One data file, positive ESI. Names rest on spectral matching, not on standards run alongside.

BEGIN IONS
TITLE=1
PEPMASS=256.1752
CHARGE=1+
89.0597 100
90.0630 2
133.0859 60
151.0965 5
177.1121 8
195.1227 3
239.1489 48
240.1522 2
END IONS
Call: C10H22O6, [M+NH4]+: pentaethylene glycol or an isomer (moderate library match). OCCOCCOCCOCCOCCO. tR 0.6 min.
Peak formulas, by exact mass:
  177.1121 C8H17O4+ (loss of C2H9NO2)
  89.0597 C4H9O2+

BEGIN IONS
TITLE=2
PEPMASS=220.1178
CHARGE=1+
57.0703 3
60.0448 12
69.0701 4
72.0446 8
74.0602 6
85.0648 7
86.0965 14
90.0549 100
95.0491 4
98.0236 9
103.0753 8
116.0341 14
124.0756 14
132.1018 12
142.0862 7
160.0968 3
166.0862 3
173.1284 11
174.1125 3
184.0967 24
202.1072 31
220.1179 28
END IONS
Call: [M+H]+, C9H17NO5, OCC(C)(C)C(O)C(=O)NCCC(=O)O, pantothenic acid [level 2]. (Organooxygen compounds). tR 0.5 min.
Peak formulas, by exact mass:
  220.1179 C9H18NO5+ precursor
  202.1072 C9H16NO4+ (loss of H2O)
  184.0967 C9H14NO3+ (loss of 2 H2O)
  174.1125 C8H16NO3+ (loss of CH2O2)
  166.0862 C9H12NO2+ (loss of 3 H2O)
  160.0968 C7H14NO3+ (loss of C2H4O2)
  142.0862 C7H12NO2+ (loss of C2H6O3)
  124.0756 C7H10NO+ (loss of C2H8O4)
  116.0341 C4H6NO3+
  103.0753 C5H11O2+
  98.0236 C4H4NO2+
  95.0491 C6H7O+
  90.0549 C3H8NO2+
  86.0965 C5H12N+
  85.0648 C5H9O+
  72.0446 C3H6NO+
  69.0701 C5H9+
  57.0703 C4H9+

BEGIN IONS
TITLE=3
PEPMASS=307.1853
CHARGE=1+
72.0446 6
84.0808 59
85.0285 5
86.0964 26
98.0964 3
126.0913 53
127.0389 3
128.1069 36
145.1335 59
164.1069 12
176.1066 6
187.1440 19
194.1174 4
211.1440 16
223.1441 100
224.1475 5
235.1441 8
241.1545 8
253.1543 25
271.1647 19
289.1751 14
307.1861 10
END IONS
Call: Ion C13H27N2O6+, likely [M+H]+ of C13H26N2O6; structure open. Likely class: Organooxygen compounds. tR 0.4 min.
Peak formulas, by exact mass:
  307.1861 C13H27N2O6+ precursor
  289.1751 C13H25N2O5+ (loss of H2O)
  271.1647 C13H23N2O4+ (loss of 2 H2O)
  253.1543 C13H21N2O3+ (loss of 3 H2O)
  241.1545 C12H21N2O3+ (loss of CH6O3)
  235.1441 C13H19N2O2+ (loss of H8O4)
  223.1441 C12H19N2O2+ (loss of CH8O4)
  211.1440 C11H19N2O2+ (loss of C2H8O4)
  187.1440 C9H19N2O2+
  176.1066 C11H14NO+
  164.1069 C10H14NO+
  145.1335 C7H17N2O+
  128.1069 C7H14NO+
  126.0913 C7H12NO+
  86.0964 C5H12N+
  85.0285 C4H5O2+
  84.0808 C5H10N+
  72.0446 C3H6NO+
Ranked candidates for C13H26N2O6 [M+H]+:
  CC(=O)NCCCCCNCC(=O)C(O)C(O)C(O)CO (in silico): 0.18
  CC(=O)NCCCCCNCC1(O)OC(CO)C(O)C1O (in silico): 0.03
  not listed: 0.79

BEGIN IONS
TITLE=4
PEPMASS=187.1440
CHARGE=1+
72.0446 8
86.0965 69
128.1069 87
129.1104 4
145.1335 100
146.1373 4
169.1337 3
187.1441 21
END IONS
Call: [M+H]+, C9H18N2O2, CC(=O)NCCCCCNC(C)=O, N-(5-acetamidopentyl)acetamide [level 2]. (Organic acids and derivatives / Carboxylic acids and derivatives). tR 0.6 min.
Peak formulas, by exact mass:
  187.1441 C9H19N2O2+ precursor
  169.1337 C9H17N2O+ (loss of H2O)
  145.1335 C7H17N2O+ (loss of C2H2O)
  128.1069 C7H14NO+ (loss of C2H5NO)
  86.0965 C5H12N+
  72.0446 C3H6NO+

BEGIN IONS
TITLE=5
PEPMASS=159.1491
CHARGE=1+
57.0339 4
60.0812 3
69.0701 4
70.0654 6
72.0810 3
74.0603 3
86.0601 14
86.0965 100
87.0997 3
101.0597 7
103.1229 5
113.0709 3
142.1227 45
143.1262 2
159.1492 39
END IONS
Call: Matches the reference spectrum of C3:0 Cadaverine. Formula C8H18N2O, ion [M+H]+, structure CCC(=O)NCCCCCN. tR 0.3 min.
Peak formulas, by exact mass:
  159.1492 C8H19N2O+ precursor
  142.1227 C8H16NO+ (loss of NH3)
  103.1229 C5H15N2+ (loss of C3H4O)
  86.0965 C5H12N+ (loss of C3H7NO)
  86.0601 C4H8NO+ (loss of C4H11N)
  74.0603 C3H8NO+ (loss of C5H11N)
  69.0701 C5H9+ (loss of C3H10N2O)
  60.0812 C3H10N+ (loss of C5H9NO)
  57.0339 C3H5O+

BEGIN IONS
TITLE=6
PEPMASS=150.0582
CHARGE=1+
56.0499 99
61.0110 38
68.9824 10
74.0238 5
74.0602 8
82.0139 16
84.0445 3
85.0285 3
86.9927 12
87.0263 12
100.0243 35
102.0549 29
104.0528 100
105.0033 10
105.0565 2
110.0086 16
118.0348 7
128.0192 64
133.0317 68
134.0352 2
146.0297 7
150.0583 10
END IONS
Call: Level 3: C5H11NO2S | [M+H]+ | Methionine or isomer | O=C(O)C(N)CCSC. tR 0.3 min.
Peak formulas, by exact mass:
  150.0583 C5H12NO2S+ precursor
  133.0317 C5H9O2S+ (loss of NH3)
  104.0528 C4H10NS+ (loss of CH2O2)
  102.0549 C4H8NO2+ (loss of CH4S)
  87.0263 C4H7S+ (loss of CH5NO2)
  85.0285 C4H5O2+ (loss of CH7NS)
  84.0445 C4H6NO+ (loss of CH6OS)
  74.0602 C3H8NO+ (loss of C2H4OS)
  74.0238 C2H4NO2+ (loss of C3H8S)
  61.0110 C2H5S+ (loss of C3H7NO2)
  56.0499 C3H6N+ (loss of C2H6O2S)

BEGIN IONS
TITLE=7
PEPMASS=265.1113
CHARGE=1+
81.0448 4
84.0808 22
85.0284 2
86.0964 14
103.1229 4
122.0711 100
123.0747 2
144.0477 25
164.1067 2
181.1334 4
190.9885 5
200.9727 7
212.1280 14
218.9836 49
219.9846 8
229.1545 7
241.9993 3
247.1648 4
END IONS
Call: The ion is C12H17N4OS+. Likely class: Diazines. tR 0.3 min.
Peak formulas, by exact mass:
  144.0477 C6H10NOS+
  122.0711 C6H8N3+
  86.0964 C5H12N+
  84.0808 C5H10N+

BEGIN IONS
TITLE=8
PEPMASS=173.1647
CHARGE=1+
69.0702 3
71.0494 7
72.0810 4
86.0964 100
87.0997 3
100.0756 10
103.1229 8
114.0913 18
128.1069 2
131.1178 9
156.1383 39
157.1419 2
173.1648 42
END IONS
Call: Ion C9H21N2O+, likely [M+H]+ of C9H20N2O; structure open. Likely class: Carboximidic acids and derivatives. tR 0.4 min.
Peak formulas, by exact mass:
  173.1648 C9H21N2O+ precursor
  156.1383 C9H18NO+ (loss of NH3)
  131.1178 C6H15N2O+ (loss of C3H6)
  114.0913 C6H12NO+ (loss of C3H9N)
  103.1229 C5H15N2+ (loss of C4H6O)
  100.0756 C5H10NO+ (loss of C4H11N)
  86.0964 C5H12N+ (loss of C4H9NO)
  71.0494 C4H7O+
Ranked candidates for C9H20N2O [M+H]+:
  N-(5-aminopentyl)butanamide, CCCC(=O)NCCCCCN (in silico): 0.11
  N-(5-aminopentyl)-2-methylpropanamide, CC(C)C(=O)NCCCCCN: 0.05
  not listed: 0.84

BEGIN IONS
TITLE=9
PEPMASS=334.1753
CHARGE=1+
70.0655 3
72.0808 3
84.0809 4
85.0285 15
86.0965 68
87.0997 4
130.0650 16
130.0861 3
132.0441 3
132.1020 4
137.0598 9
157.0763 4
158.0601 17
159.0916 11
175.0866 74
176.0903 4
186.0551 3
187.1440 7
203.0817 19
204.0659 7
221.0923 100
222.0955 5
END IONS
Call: Ion C17H24N3O4+, likely [M+H]+ of C17H23N3O4; structure open. tR 0.7 min.
Peak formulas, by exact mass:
  221.0923 C11H13N2O3+
  204.0659 C11H10NO3+
  203.0817 C11H11N2O2+
  187.1440 C9H19N2O2+
  175.0866 C10H11N2O+
  159.0916 C10H11N2+
  158.0601 C10H8NO+
  157.0763 C10H9N2+
  137.0598 C8H9O2+
  132.1020 C6H14NO2+
  130.0650 C9H8N+
  86.0965 C5H12N+
  85.0285 C4H5O2+
  84.0809 C5H10N+
Ranked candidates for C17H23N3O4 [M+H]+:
  CC(C)CC(N)C(=O)NC(CC1C(=O)Nc2ccccc21)C(=O)O (in silico): 0.11
  not listed: 0.89

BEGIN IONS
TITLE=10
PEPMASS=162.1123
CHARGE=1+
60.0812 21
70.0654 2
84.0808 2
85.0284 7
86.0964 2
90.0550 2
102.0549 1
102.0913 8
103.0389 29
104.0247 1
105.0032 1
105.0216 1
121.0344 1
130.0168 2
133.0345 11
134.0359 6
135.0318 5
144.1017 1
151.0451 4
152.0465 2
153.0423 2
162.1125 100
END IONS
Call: The ion is C7H16NO3+. Likely class: Organonitrogen compounds. tR 0.3 min.
Peak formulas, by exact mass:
  162.1125 C7H16NO3+ precursor
  103.0389 C4H7O3+ (loss of C3H9N)
  102.0913 C5H12NO+ (loss of C2H4O2)
  90.0550 C3H8NO2+ (loss of C4H8O)
  86.0964 C5H12N+ (loss of C2H4O3)
  85.0284 C4H5O2+ (loss of C3H11NO)
  84.0808 C5H10N+ (loss of C2H6O3)
  70.0654 C4H8N+ (loss of C3H8O3)
  60.0812 C3H10N+

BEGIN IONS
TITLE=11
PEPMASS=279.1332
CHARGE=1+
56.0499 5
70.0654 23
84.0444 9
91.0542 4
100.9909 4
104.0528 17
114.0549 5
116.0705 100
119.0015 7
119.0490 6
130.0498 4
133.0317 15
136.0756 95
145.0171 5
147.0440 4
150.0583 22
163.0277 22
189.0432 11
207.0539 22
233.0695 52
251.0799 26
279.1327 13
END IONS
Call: Level 3: C14H18N2O4 | [M+H]+ | tyrosyl-proline or isomer | NC(Cc1ccc(O)cc1)C(=O)N1CCCC1C(=O)O. Belongs to Carboxylic acids and derivatives. tR 0.5 min.
Peak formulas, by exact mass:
  279.1327 C14H19N2O4+ precursor
  147.0440 C9H7O2+
  136.0756 C8H10NO+
  119.0490 C8H7O+
  116.0705 C5H10NO2+
  114.0549 C5H8NO2+
  91.0542 C7H7+
  84.0444 C4H6NO+
  70.0654 C4H8N+

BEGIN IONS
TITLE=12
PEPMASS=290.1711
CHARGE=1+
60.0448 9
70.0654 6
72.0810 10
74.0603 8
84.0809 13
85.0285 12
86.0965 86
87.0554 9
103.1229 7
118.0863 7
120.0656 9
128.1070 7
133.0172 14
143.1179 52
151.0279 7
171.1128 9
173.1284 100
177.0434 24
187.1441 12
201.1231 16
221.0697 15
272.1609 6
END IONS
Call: Ion C12H24N3O5+, likely [M+H]+ of C12H23N3O5; structure open. tR 0.6 min.
Peak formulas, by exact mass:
  272.1609 C12H22N3O4+ (loss of H2O)
  201.1231 C9H17N2O3+ (loss of C3H7NO2)
  187.1441 C9H19N2O2+
  173.1284 C8H17N2O2+
  171.1128 C8H15N2O2+
  143.1179 C7H15N2O+
  128.1070 C7H14NO+
  120.0656 C4H10NO3+
  118.0863 C5H12NO2+
  103.1229 C5H15N2+
  87.0554 C3H7N2O+
  86.0965 C5H12N+
  85.0285 C4H5O2+
  84.0809 C5H10N+
  74.0603 C3H8NO+
  72.0810 C4H10N+
  70.0654 C4H8N+
  60.0448 C2H6NO+

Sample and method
Source: Homo sapiens
Acquired on: Q Exactive
Study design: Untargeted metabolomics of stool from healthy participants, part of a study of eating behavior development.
Extract: ethanol-water (9:1)
Method: C18 RP-UHPLC, Q Exactive, positive mode
Material: stool
Clinical group: healthy
Dataset: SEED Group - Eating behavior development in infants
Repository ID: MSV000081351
